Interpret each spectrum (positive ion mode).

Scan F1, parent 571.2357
• 571.2358=999 (C25H40NaO13+ (precursor))
• 471.1832=51 (C20H32NaO11+ (loss of C5H8O2))
• 467.1886=141 (C21H32NaO10+ (loss of C4H8O3))
• 385.1466=157 (C16H26NaO9+ (loss of C9H14O4))
• 381.1517=238 (C17H26NaO8+ (loss of C8H14O5))
• 367.1361=39 (C16H24NaO8+)
• 299.1099=202 (C12H20NaO7+)
• 295.1150=352 (C13H20NaO6+)
• 281.0993=245 (C12H18NaO6+)
• 213.0732=144 (C8H14NaO5+)
• 209.0783=190 (C9H14NaO4+)
• 195.0627=238 (C8H12NaO4+)
• 131.0859=9
• 127.0366=13
• 119.0858=8
• 109.0652=9
• 107.0857=8
• 105.0703=10
• 93.0703=10
• 91.0547=9
• 81.0705=9
• 79.0549=8
Best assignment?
Ion C25H40NaO13+, likely [M+Na]+ of C25H40O13; structure open. Retention time: 9.2 min.
Candidates for C25H40O13 [M+Na]+, with the chance of each: COC(=O)CC(C)OC(=O)CC(C)OC(=O)CC(C)OC(=O)CC(C)OC(=O)CC(C)OC(=O)CC(C)O (in silico) (0.18); CCC(O)C(=O)OC(CC)C(=O)OC(CC)C(=O)OC(CC)C(=O)OC(CC)C(=O)OC(CC)C(=O)OC (0.04); something else (0.78)

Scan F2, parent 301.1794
• 301.1801=937 (C19H25O3+ (precursor))
• 269.1532=689 (C18H21O2+ (loss of CH4O))
• 241.1590=603 (C17H21O+ (loss of C2H4O2))
• 227.1427=688 (C16H19O+ (loss of C3H6O2))
• 181.1009=738 (C14H13+ (loss of C5H12O3))
• 173.0960=782 (C12H13O+ (loss of C7H12O2))
• 167.0853=655 (C13H11+ (loss of C6H14O3))
• 157.1010=609 (C12H13+ (loss of C7H12O3))
• 155.0853=572 (C12H11+ (loss of C7H14O3))
• 145.1010=752 (C11H13+ (loss of C8H12O3))
• 143.0855=670 (C11H11+ (loss of C8H14O3))
• 131.0855=912 (C10H11+ (loss of C9H14O3))
• 129.0699=710 (C10H9+ (loss of C9H16O3))
• 119.0857=748 (C9H11+ (loss of C10H14O3))
• 117.0701=999 (C9H9+ (loss of C10H16O3))
• 109.0651=627 (C7H9O+ (loss of C12H16O2))
• 107.0858=630 (C8H11+ (loss of C11H14O3))
• 105.0702=695 (C8H9+ (loss of C11H16O3))
• 93.0703=674 (C7H9+)
• 91.0547=807 (C7H7+)
• 81.0340=718 (C5H5O+)
• 79.0548=725 (C6H7+)
Annotation?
Ion formula C19H25O3+; adduct and structure open. Retention time: 9.2 min.

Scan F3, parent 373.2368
• 159.0804=399
• 157.1011=463 (C12H13+)
• 147.0804=584
• 145.1011=533 (C11H13+)
• 143.0855=579 (C11H11+)
• 135.0805=468 (C9H11O+)
• 133.1012=591 (C10H13+)
• 131.0855=806 (C10H11+)
• 129.0699=640 (C10H9+)
• 121.0649=485 (C8H9O+)
• 119.0857=810 (C9H11+)
• 117.0700=722 (C9H9+)
• 109.0650=556 (C7H9O+)
• 107.0858=483 (C8H11+)
• 107.0494=490
• 105.0702=897 (C8H9+)
• 95.0859=501 (C7H11+)
• 95.0496=446
• 93.0703=845 (C7H9+)
• 91.0547=999 (C7H7+)
• 81.0704=777 (C6H9+)
• 79.0548=774 (C6H7+)
Best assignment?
C23H32O4, [M+H]+: Prorenoate or an isomer (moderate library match). CC12CCC(=O)C=C1C1CC1C1C2CCC2(C)C1CCC2(O)CCC(=O)O. Retention time: 9.2 min.

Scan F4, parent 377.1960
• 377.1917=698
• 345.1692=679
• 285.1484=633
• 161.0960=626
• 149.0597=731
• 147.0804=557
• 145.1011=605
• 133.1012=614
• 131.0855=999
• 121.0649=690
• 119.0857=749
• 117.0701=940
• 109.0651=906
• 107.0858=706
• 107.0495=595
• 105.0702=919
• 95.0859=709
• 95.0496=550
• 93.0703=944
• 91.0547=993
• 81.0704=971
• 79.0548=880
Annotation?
No confident match or formula. Retention time: 9.3 min.

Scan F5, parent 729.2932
• 729.2917=999 (C32H50NaO17+ (precursor))
• 643.2565=50 (C28H44NaO15+ (loss of C4H6O2))
• 625.2466=76 (C28H42NaO14+ (loss of C4H8O3))
• 557.2207=72 (C24H38NaO13+ (loss of C8H12O4))
• 539.2090=130 (C24H36NaO12+ (loss of C8H14O5))
• 471.1828=137 (C20H32NaO11+)
• 453.1729=249 (C20H30NaO10+)
• 385.1469=162 (C16H26NaO9+)
• 367.1360=433 (C16H24NaO8+)
• 299.1097=170 (C12H20NaO7+)
• 281.0993=903 (C12H18NaO6+)
• 213.0732=164 (C8H14NaO5+)
• 195.0627=551 (C8H12NaO4+)
• 135.0803=31
• 119.0856=28
• 109.0651=40 (C7H9O+)
• 105.0703=27
• 95.0497=27
• 93.0703=29
• 91.0549=29
• 86.0969=44
• 81.0706=28
Annotation?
Ion C32H50NaO17+, likely [M+Na]+ of C32H50O17; structure open. Likely class: Carboxylic acids and derivatives. Retention time: 9.3 min.
Candidates for C32H50O17 [M+Na]+, with the chance of each: CC(O)CC(=O)OC(C)CC(=O)OC(C)CC(=O)OC(C)CC(=O)OC(C)CC(=O)OC(C)CC(=O)OC(C)CC(=O)OC(C)CC(=O)O (in silico) (0.21); CCC(O)C(=O)OC(CC)C(=O)OC(CC)C(=O)OC(CC)C(=O)OC(CC)C(=O)OC(CC)C(=O)OC(CC)C(=O)OC(CC)C(=O)O (0.07); something else (0.72)

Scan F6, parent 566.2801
• 377.1806=66 (C17H29O9+ (loss of C8H15NO4))
• 345.1543=87 (C16H25O8+)
• 291.1435=124 (C13H23O7+)
• 259.1173=239 (C12H19O6+)
• 241.1064=98 (C12H17O5+)
• 205.1069=117 (C9H17O5+)
• 191.0913=50 (C8H15O5+)
• 187.0966=53 (C9H15O4+)
• 173.0809=178 (C8H13O4+)
• 155.0702=999 (C8H11O3+)
• 131.0854=20
• 119.0705=150 (C5H11O3+)
• 109.0652=30
• 105.0701=22
• 105.0549=28
• 101.0601=148 (C5H9O2+)
• 93.0703=23
• 91.0547=20
• 87.0446=362 (C4H7O2+)
• 81.0705=23
• 79.0549=20
What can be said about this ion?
Ion C25H44NO13+, likely [M+NH4]+ of C25H40O13; structure open. Likely class: Carboxylic acids and derivatives. Retention time: 9.3 min.
Candidates for C25H40O13 [M+NH4]+, with the chance of each: COC(=O)CC(C)OC(=O)CC(C)OC(=O)CC(C)OC(=O)CC(C)OC(=O)CC(C)OC(=O)CC(C)O (in silico) (0.16); something else (0.84)

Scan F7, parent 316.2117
• 316.2083=36 (C16H30NO5+ (precursor))
• 284.1854=330 (C15H26NO4+ (loss of CH4O))
• 267.1589=84 (C15H23O4+ (loss of CH7NO))
• 249.1484=46 (C15H21O3+ (loss of CH9NO2))
• 242.1750=55 (C13H24NO3+ (loss of C3H6O2))
• 217.1226=24
• 176.0916=538 (C7H14NO4+ (loss of C9H16O))
• 158.1538=105 (C9H20NO+ (loss of C7H10O4))
• 144.0654=86 (C6H10NO3+ (loss of C10H20O2))
• 143.0855=27
• 137.0596=50 (C8H9O2+ (loss of C8H21NO3))
• 127.0390=209 (C6H7O3+ (loss of C10H23NO2))
• 123.1170=90 (C9H15+ (loss of C7H15NO5))
• 102.0553=999 (C4H8NO2+)
• 99.0445=56 (C5H7O2+)
• 95.0132=47 (C5H3O2+)
• 90.0554=24
• 86.0969=24
• 81.0704=135 (C6H9+)
Which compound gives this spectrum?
Ion C16H30NO5+, likely [M+H]+ of C16H29NO5; structure open. Retention time: 9.3 min.

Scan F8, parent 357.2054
• 357.2050=650 (C22H29O4+ (precursor))
• 240.2319=813
• 169.1009=512 (C13H13+ (loss of C9H16O4))
• 157.1011=662 (C12H13+)
• 147.0803=625 (C10H11O+)
• 145.1011=649 (C11H13+)
• 143.0854=609 (C11H11+)
• 133.1012=509 (C10H13+)
• 133.0648=543 (C9H9O+)
• 131.0855=737 (C10H11+)
• 129.0699=781 (C10H9+)
• 119.0857=594 (C9H11+)
• 117.0700=691 (C9H9+)
• 109.1014=999 (C8H13+)
• 107.0858=555 (C8H11+)
• 107.0494=568 (C7H7O+)
• 105.0702=851 (C8H9+)
• 95.0859=512 (C7H11+)
• 93.0703=716 (C7H9+)
• 91.0547=759 (C7H7+)
• 81.0704=762 (C6H9+)
• 79.0548=664 (C6H7+)
Identity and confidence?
Ion formula C22H29O4+; adduct and structure open. Retention time: 9.4 min.

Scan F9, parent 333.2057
• 333.2052=332 (C20H29O4+ (precursor))
• 199.1117=196 (C14H15O+ (loss of C6H14O3))
• 171.1166=200 (C13H15+ (loss of C7H14O4))
• 157.1010=230 (C12H13+ (loss of C8H16O4))
• 149.0960=999 (C10H13O+ (loss of C10H16O3))
• 145.1011=212 (C11H13+ (loss of C9H16O4))
• 143.0855=199 (C11H11+ (loss of C9H18O4))
• 135.0804=393 (C9H11O+ (loss of C11H18O3))
• 131.0855=282 (C10H11+)
• 129.0699=204 (C10H9+)
• 121.1013=215 (C9H13+)
• 121.0649=215 (C8H9O+)
• 119.0857=304 (C9H11+)
• 117.0701=233 (C9H9+)
• 115.0392=226 (C5H7O3+)
• 109.0651=362 (C7H9O+)
• 107.0858=290 (C8H11+)
• 105.0702=325 (C8H9+)
• 93.0703=362 (C7H9+)
• 91.0547=292 (C7H7+)
• 81.0704=320 (C6H9+)
• 79.0548=245 (C6H7+)
Best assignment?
Ion formula C20H29O4+; adduct and structure open. Retention time: 9.4 min.

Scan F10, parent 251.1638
• 251.1639=999 (C15H23O3+ (precursor))
• 233.1532=210 (C15H21O2+ (loss of H2O))
• 219.1378=495 (C14H19O2+ (loss of CH4O))
• 219.1027=196
• 191.1430=436 (C13H19O+ (loss of C2H4O2))
• 191.1065=287 (C12H15O2+ (loss of C3H8O))
• 187.1481=202 (C14H19+ (loss of CH2O2 + H2O))
• 177.1272=303 (C12H17O+ (loss of C3H6O2))
• 177.0910=224 (C11H13O2+ (loss of C4H10O))
• 173.1325=335 (C13H17+ (loss of C2H6O3))
• 159.1167=264 (C12H15+ (loss of C3H8O3))
• 159.0804=212
• 149.0960=210 (C10H13O+ (loss of C5H10O2))
• 145.1011=249 (C11H13+ (loss of C4H10O3))
• 135.0804=314 (C9H11O+ (loss of C6H12O2))
• 131.0856=353 (C10H11+ (loss of C5H12O3))
• 121.1013=266 (C9H13+ (loss of C6H10O3))
• 117.0701=184 (C9H9+ (loss of C6H14O3))
• 107.0858=251 (C8H11+ (loss of C7H12O3))
• 95.0860=190 (C7H11+ (loss of C8H12O3))
• 93.0704=209 (C7H9+ (loss of C8H14O3))
• 81.0704=247 (C6H9+ (loss of C9H14O3))
What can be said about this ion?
C15H23O3+ fits the precursor and fragments; [M+H]+ of C15H22O3. Structure not assigned. Retention time: 9.4 min.

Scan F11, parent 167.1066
• 167.1065=612 (C10H15O2+ (precursor))
• 152.0579=65
• 149.1323=56
• 149.0960=207 (C10H13O+ (loss of H2O))
• 139.1117=56 (C9H15O+ (loss of CO))
• 135.0804=86 (C9H11O+ (loss of CH4O))
• 123.0806=63 (C8H11O+ (loss of C2H4O))
• 121.1013=999 (C9H13+ (loss of CH2O2))
• 120.9810=48
• 111.1171=66 (C8H15+ (loss of C2O2))
• 107.0858=236 (C8H11+ (loss of C2H4O2))
• 107.0494=169 (C7H7O+ (loss of C3H8O))
• 105.0702=97 (C8H9+ (loss of C2H6O2))
• 102.9706=80
• 97.0652=72 (C6H9O+ (loss of C4H6O))
• 95.0859=97 (C7H11+ (loss of C3H4O2))
• 95.0496=57 (C6H7O+ (loss of C4H8O))
• 93.0703=752 (C7H9+ (loss of C3H6O2))
• 91.0547=97 (C7H7+ (loss of C3H8O2))
• 84.9602=323
• 81.0704=116 (C6H9+ (loss of C4H6O2))
• 79.0548=183 (C6H7+ (loss of C4H8O2))
Best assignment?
Ion formula C10H15O2+; adduct and structure open. Retention time: 9.4 min.

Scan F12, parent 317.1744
• 317.1736=509 (C19H25O4+ (precursor))
• 299.2025=867
• 285.1485=497 (C18H21O3+ (loss of CH4O))
• 229.1220=471 (C15H17O2+ (loss of C4H8O2))
• 161.0959=455 (C11H13O+ (loss of C8H12O3))
• 143.0854=474 (C11H11+ (loss of C8H14O4))
• 137.0960=444 (C9H13O+ (loss of C10H12O3))
• 135.0803=510 (C9H11O+ (loss of C10H14O3))
• 133.1012=505 (C10H13+ (loss of C9H12O4))
• 131.0855=490 (C10H11+ (loss of C9H14O4))
• 119.0856=723 (C9H11+ (loss of C10H14O4))
• 117.0700=452 (C9H9+)
• 109.1014=812 (C8H13+)
• 109.0650=460 (C7H9O+)
• 107.0858=605 (C8H11+)
• 107.0494=974 (C7H7O+)
• 105.0701=634 (C8H9+)
• 95.0859=935 (C7H11+)
• 93.0703=634 (C7H9+)
• 91.0546=604 (C7H7+)
• 81.0704=999 (C6H9+)
• 79.0548=570 (C6H7+)
What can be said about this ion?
Ion formula C19H25O4+; adduct and structure open. Retention time: 9.4 min.

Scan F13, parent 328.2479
• 328.2480=74 (C18H34NO4+ (precursor))
• 310.2372=94 (C18H32NO3+ (loss of H2O))
• 158.0811=38
• 144.0654=38
• 132.1019=144 (C6H14NO2+ (loss of C12H20O2))
• 115.0755=201 (C6H11O2+)
• 100.0760=999 (C5H10NO+)
• 95.0859=49 (C7H11+)
• 82.0657=54 (C5H8N+)
• 81.0704=27
Annotation?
Ion formula C18H34NO4+; adduct and structure open. Retention time: 9.4 min.

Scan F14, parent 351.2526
• 173.1324=398 (C13H17+ (loss of C8H18O4))
• 171.1166=351 (C13H15+ (loss of C8H20O4))
• 161.1323=591 (C12H17+ (loss of C9H18O4))
• 159.1167=523 (C12H15+ (loss of C9H20O4))
• 147.1168=432 (C11H15+)
• 145.1011=613 (C11H13+)
• 135.1168=729 (C10H15+)
• 133.1012=899 (C10H13+)
• 131.0855=711 (C10H11+)
• 123.0805=469 (C8H11O+)
• 121.1013=587 (C9H13+)
• 121.0649=413 (C8H9O+)
• 119.0857=832 (C9H11+)
• 117.0700=389 (C9H9+)
• 107.0858=622 (C8H11+)
• 105.0702=712 (C8H9+)
• 97.0652=539 (C6H9O+)
• 95.0859=746 (C7H11+)
• 93.0703=999 (C7H9+)
• 91.0547=746 (C7H7+)
• 81.0704=791 (C6H9+)
• 79.0548=890 (C6H7+)
What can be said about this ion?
Ion C21H35O4+, likely [M+H]+ of C21H34O4; structure open. Retention time: 9.4 min.

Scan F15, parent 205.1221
• 205.1222=999 (C13H17O2+ (precursor))
• 187.1117=201 (C13H15O+ (loss of H2O))
• 177.1273=89 (C12H17O+ (loss of CO))
• 173.0961=79 (C12H13O+ (loss of CH4O))
• 163.1116=116 (C11H15O+ (loss of C2H2O))
• 161.0959=60 (C11H13O+ (loss of C2H4O))
• 159.1167=639 (C12H15+ (loss of CH2O2))
• 149.0961=74 (C10H13O+ (loss of C3H4O))
• 147.0804=59 (C10H11O+ (loss of C3H6O))
• 145.1011=385 (C11H13+ (loss of C2H4O2))
• 145.0647=100 (C10H9O+ (loss of C3H8O))
• 143.0854=59 (C11H11+ (loss of C2H6O2))
• 133.1012=71 (C10H13+ (loss of C3H4O2))
• 131.0856=581 (C10H11+ (loss of C3H6O2))
• 129.0699=66 (C10H9+ (loss of C3H8O2))
• 121.1014=59 (C9H13+ (loss of C4H4O2))
• 119.0857=119 (C9H11+ (loss of C4H6O2))
• 117.0701=185 (C9H9+ (loss of C4H8O2))
• 107.0859=60 (C8H11+ (loss of C5H6O2))
• 105.0702=128 (C8H9+ (loss of C5H8O2))
• 93.0704=61 (C7H9+ (loss of C6H8O2))
• 91.0547=155 (C7H7+ (loss of C6H10O2))
Annotation?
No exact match. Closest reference: parthenolide, C=C1C(=O)OC2C1CCC(C)=CCCC1(C)OC21 ([M+H-H2O]+ 231.1380), shifted by -26.0157 (-C2H2). Ion formula C13H17O2+. The link is tentative. Retention time: 9.4 min.

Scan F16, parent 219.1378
• 219.1377=999 (C14H19O2+ (precursor))
• 204.1143=81 (C13H16O2+•)
• 201.1274=41 (C14H17O+ (loss of H2O))
• 191.1430=93 (C13H19O+ (loss of CO))
• 190.0986=54 (C12H14O2+•)
• 187.1116=125 (C13H15O+ (loss of CH4O))
• 177.0909=103 (C11H13O2+ (loss of C3H6))
• 173.1324=345 (C13H17+ (loss of CH2O2))
• 169.1011=54 (C13H13+ (loss of CH6O2))
• 163.0751=37 (C10H11O2+ (loss of C4H8))
• 159.1167=192 (C12H15+ (loss of C2H4O2))
• 159.0804=100 (C11H11O+ (loss of C3H8O))
• 145.1011=235 (C11H13+ (loss of C3H6O2))
• 145.0647=73 (C10H9O+ (loss of C4H10O))
• 143.0855=36 (C11H11+ (loss of C3H8O2))
• 131.0856=177 (C10H11+ (loss of C4H8O2))
• 119.0857=58 (C9H11+ (loss of C5H8O2))
• 117.0700=110 (C9H9+ (loss of C5H10O2))
• 107.0858=36 (C8H11+ (loss of C6H8O2))
• 105.0701=62 (C8H9+ (loss of C6H10O2))
• 91.0547=68 (C7H7+ (loss of C7H12O2))
• 81.0704=38 (C6H9+ (loss of C8H10O2))
Annotation?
Ion formula C14H19O2+; adduct and structure open. Retention time: 9.5 min.

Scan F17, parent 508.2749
• 305.1592=35
• 287.1490=33
• 273.1332=43 (C13H21O6+)
• 219.1217=37
• 205.1068=28
• 201.1117=62 (C10H17O4+)
• 187.0964=78 (C9H15O4+)
• 183.1015=34
• 173.0809=52 (C8H13O4+)
• 169.0860=231 (C9H13O3+)
• 155.0703=172 (C8H11O3+)
• 119.0705=75 (C5H11O3+)
• 115.0756=192 (C6H11O2+)
• 109.0651=35
• 105.0702=32
• 101.0601=410 (C5H9O2+)
• 95.0496=30
• 93.0704=30
• 91.0547=28
• 87.0446=195 (C4H7O2+)
• 83.0497=999 (C5H7O+)
• 79.0548=28
Annotation?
Ion C23H42NO11+, likely [M+NH4]+ of C23H38O11; structure open. Likely class: Carboxylic acids and derivatives. Retention time: 9.5 min.

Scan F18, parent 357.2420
• 357.2429=536 (C23H33O3+ (precursor))
• 195.1169=525 (C15H15+ (loss of C8H18O3))
• 171.1166=583 (C13H15+ (loss of C10H18O3))
• 169.1010=843 (C13H13+ (loss of C10H20O3))
• 157.1010=594 (C12H13+)
• 155.0853=547 (C12H11+)
• 145.1011=651 (C11H13+)
• 143.0855=786 (C11H11+)
• 141.0697=542 (C11H9+)
• 133.1011=537 (C10H13+)
• 131.0855=999 (C10H11+)
• 129.0699=807 (C10H9+)
• 119.0856=654 (C9H11+)
• 117.0700=813 (C9H9+)
• 109.1014=561 (C8H13+)
• 107.0858=583 (C8H11+)
• 105.0702=938 (C8H9+)
• 95.0859=614 (C7H11+)
• 93.0703=805 (C7H9+)
• 91.0546=902 (C7H7+)
• 81.0704=800 (C6H9+)
• 79.0548=819 (C6H7+)
Which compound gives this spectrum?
Ion formula C23H33O3+; adduct and structure open. Retention time: 9.5 min.

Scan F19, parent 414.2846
• 347.2213=438 (C21H31O4+ (loss of CH9NO2))
• 177.1273=415 (C12H17O+)
• 159.1168=665 (C12H15+)
• 149.0960=423 (C10H13O+)
• 147.1168=426 (C11H15+)
• 147.0804=428 (C10H11O+)
• 137.0597=545 (C8H9O2+)
• 135.0804=422 (C9H11O+)
• 133.1012=810 (C10H13+)
• 131.0856=748 (C10H11+)
• 121.0649=654 (C8H9O+)
• 119.0857=740 (C9H11+)
• 117.0701=897 (C9H9+)
• 109.0651=522 (C7H9O+)
• 107.0858=655 (C8H11+)
• 107.0495=413 (C7H7O+)
• 105.0702=999 (C8H9+)
• 95.0860=632 (C7H11+)
• 93.0703=983 (C7H9+)
• 91.0547=783 (C7H7+)
• 81.0704=991 (C6H9+)
• 79.0548=758 (C6H7+)
Identity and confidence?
Ion C22H40NO6+, likely [M+NH4]+ of C22H36O6; structure open. Retention time: 9.5 min.

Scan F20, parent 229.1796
• 197.1535=808 (C12H21O2+ (loss of CH4O))
• 183.1168=38
• 169.1586=191 (C11H21O+ (loss of C2H4O2))
• 169.1010=70
• 155.1430=999 (C10H19O+ (loss of C3H6O2))
• 155.0855=60
• 151.1481=80 (C11H19+ (loss of C2H6O3))
• 141.0909=730 (C8H13O2+ (loss of C5H12O))
• 139.1115=44 (C9H15O+ (loss of C4H10O2))
• 137.1325=447 (C10H17+ (loss of C3H8O3))
• 137.0963=58
• 127.1118=47 (C8H15O+ (loss of C5H10O2))
• 123.0806=373 (C8H11O+ (loss of C5H14O2))
• 119.0857=49 (C9H11+ (loss of C4H14O3))
• 109.1015=74 (C8H13+ (loss of C5H12O3))
• 105.0701=37
• 99.0807=53 (C6H11O+ (loss of C7H14O2))
• 95.0860=408 (C7H11+ (loss of C6H14O3))
• 93.0704=42 (C7H9+ (loss of C6H16O3))
• 91.0547=37
• 83.0861=83 (C6H11+ (loss of C7H14O3))
• 81.0705=111 (C6H9+ (loss of C7H16O3))
Identity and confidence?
Ion C13H25O3+, likely [M+H]+ of C13H24O3; structure open. Retention time: 9.5 min.

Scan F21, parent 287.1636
• 287.1644=999 (C18H23O3+ (precursor))
• 269.1538=501 (C18H21O2+ (loss of H2O))
• 195.1382=485 (C12H19O2+ (loss of C6H4O))
• 173.0960=959 (C12H13O+ (loss of C6H10O2))
• 171.1166=615 (C13H15+ (loss of C5H8O3))
• 159.1167=725 (C12H15+ (loss of C6H8O3))
• 157.1011=631 (C12H13+ (loss of C6H10O3))
• 145.1011=805 (C11H13+ (loss of C7H10O3))
• 143.0855=696 (C11H11+ (loss of C7H12O3))
• 131.0855=949 (C10H11+ (loss of C8H12O3))
• 129.0699=657 (C10H9+ (loss of C8H14O3))
• 121.1013=471 (C9H13+ (loss of C9H10O3))
• 119.0857=518 (C9H11+ (loss of C9H12O3))
• 117.0700=866 (C9H9+ (loss of C9H14O3))
• 109.1014=904 (C8H13+ (loss of C10H10O3))
• 107.0858=700 (C8H11+ (loss of C10H12O3))
• 105.0702=666 (C8H9+ (loss of C10H14O3))
• 95.0859=827 (C7H11+ (loss of C11H12O3))
• 93.0703=646 (C7H9+ (loss of C11H14O3))
• 91.0547=619 (C7H7+ (loss of C11H16O3))
• 81.0704=705 (C6H9+)
• 79.0548=566 (C6H7+)
What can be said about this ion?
Ion formula C18H23O3+; adduct and structure open. Retention time: 9.5 min.

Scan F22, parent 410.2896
• 187.1115=530 (C13H15O+)
• 183.1166=456 (C14H15+)
• 181.1007=415 (C14H13+)
• 171.1165=436 (C13H15+)
• 169.1009=891 (C13H13+)
• 159.1166=538 (C12H15+)
• 157.1009=476 (C12H13+)
• 147.0803=495 (C10H11O+)
• 145.1010=762 (C11H13+)
• 143.0854=669 (C11H11+)
• 141.0697=564 (C11H9+)
• 133.1011=459 (C10H13+)
• 131.0855=999 (C10H11+)
• 129.0698=662 (C10H9+)
• 119.0856=775 (C9H11+)
• 117.0700=893 (C9H9+)
• 105.0701=647 (C8H9+)
• 95.0859=398 (C7H11+)
• 93.0703=710 (C7H9+)
• 91.0546=885 (C7H7+)
• 81.0704=560 (C6H9+)
• 79.0547=591 (C6H7+)
Which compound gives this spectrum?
Ion formula C23H40NO5+; adduct and structure open. Retention time: 9.5 min.

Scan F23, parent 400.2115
• 400.2144=409 (C23H30NO5+ (precursor))
• 382.2011=999 (C23H28NO4+ (loss of H2O))
• 324.1956=170 (C21H26NO2+ (loss of C2H4O3))
• 289.1582=205 (C21H21O+ (loss of C2H9NO4))
• 206.1174=160 (C12H16NO2+ (loss of C11H14O3))
• 197.0960=193 (C14H13O+)
• 159.0803=162 (C11H11O+)
• 155.0854=390 (C12H11+)
• 149.0960=327 (C10H13O+)
• 145.1011=155 (C11H13+)
• 141.0697=167 (C11H9+)
• 135.0804=248 (C9H11O+)
• 133.0648=211 (C9H9O+)
• 131.0855=392 (C10H11+)
• 129.0699=174 (C10H9+)
• 120.0810=183 (C8H10N+)
• 117.0701=163 (C9H9+)
• 109.0651=220 (C7H9O+)
• 107.0858=246 (C8H11+)
• 105.0702=218 (C8H9+)
• 93.0704=159 (C7H9+)
• 91.0547=585 (C7H7+)
What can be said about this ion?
Ion formula C23H30NO5+; adduct and structure open. Retention time: 9.5 min.

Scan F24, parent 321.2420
• 303.2313=999 (C20H31O2+ (loss of H2O))
• 275.2365=216 (C19H31O+ (loss of CH2O2))
• 175.1479=65 (C13H19+ (loss of C7H14O3))
• 163.1115=184 (C11H15O+ (loss of C9H18O2))
• 161.1323=59 (C12H17+ (loss of C8H16O3))
• 159.1167=40
• 151.1116=72 (C10H15O+ (loss of C10H18O2))
• 149.0959=95 (C10H13O+ (loss of C10H20O2))
• 147.1166=118 (C11H15+ (loss of C9H18O3))
• 145.1010=56 (C11H13+ (loss of C9H20O3))
• 135.1167=122 (C10H15+ (loss of C10H18O3))
• 135.0804=47 (C9H11O+ (loss of C11H22O2))
• 133.1011=84 (C10H13+ (loss of C10H20O3))
• 121.1012=68 (C9H13+)
• 119.0856=79 (C9H11+)
• 109.1013=53 (C8H13+)
• 107.0857=82 (C8H11+)
• 105.0701=54 (C8H9+)
• 95.0859=52 (C7H11+)
• 93.0703=64 (C7H9+)
• 81.0704=71 (C6H9+)
• 79.0548=43 (C6H7+)
What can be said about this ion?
Ion C20H33O3+, likely [M+H]+ of C20H32O3; structure open. Retention time: 9.5 min.
Candidates for C20H32O3 [M+H]+, with the chance of each: 12,15-Epoxy-13,14-dimethyloctadeca-12,14,16-trienoic acid, CC=Cc1oc(CCCCCCCCCCC(=O)O)c(C)c1C (0.37); 6-Oxocativic acid, CC1=CC(=O)C2C(C)(C)CCCC2(C)C1CCC(C)CC(=O)O (0.06); something else (0.57)

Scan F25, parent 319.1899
• 319.1897=885 (C19H27O4+ (precursor))
• 287.1642=606 (C18H23O3+ (loss of CH4O))
• 241.1585=713 (C17H21O+ (loss of C2H6O3))
• 157.1011=668 (C12H13+ (loss of C7H14O4))
• 149.0960=783 (C10H13O+ (loss of C9H14O3))
• 145.1011=795 (C11H13+ (loss of C8H14O4))
• 143.0855=672 (C11H11+ (loss of C8H16O4))
• 133.1012=679 (C10H13+ (loss of C9H14O4))
• 131.0856=928 (C10H11+ (loss of C9H16O4))
• 129.0699=642 (C10H9+ (loss of C9H18O4))
• 121.0649=682 (C8H9O+ (loss of C11H18O3))
• 119.0857=820 (C9H11+)
• 117.0700=679 (C9H9+)
• 109.0650=991 (C7H9O+)
• 107.0858=798 (C8H11+)
• 105.0702=961 (C8H9+)
• 95.0859=660 (C7H11+)
• 95.0496=579 (C6H7O+)
• 93.0703=999 (C7H9+)
• 91.0547=885 (C7H7+)
• 81.0704=929 (C6H9+)
• 79.0548=834 (C6H7+)
Identity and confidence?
Ion C19H27O4+, likely [M+H]+ of C19H26O4; structure open. Retention time: 9.5 min.

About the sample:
Source given for the study: environmental samples
Mass spectrometer: Q Exactive
Preparation in this study: Seawater organic matter extracted (PPL solid phase extraction); LC-MS/MS on Q Exactive, positive mode, DDA versus IODA acquisition.
Run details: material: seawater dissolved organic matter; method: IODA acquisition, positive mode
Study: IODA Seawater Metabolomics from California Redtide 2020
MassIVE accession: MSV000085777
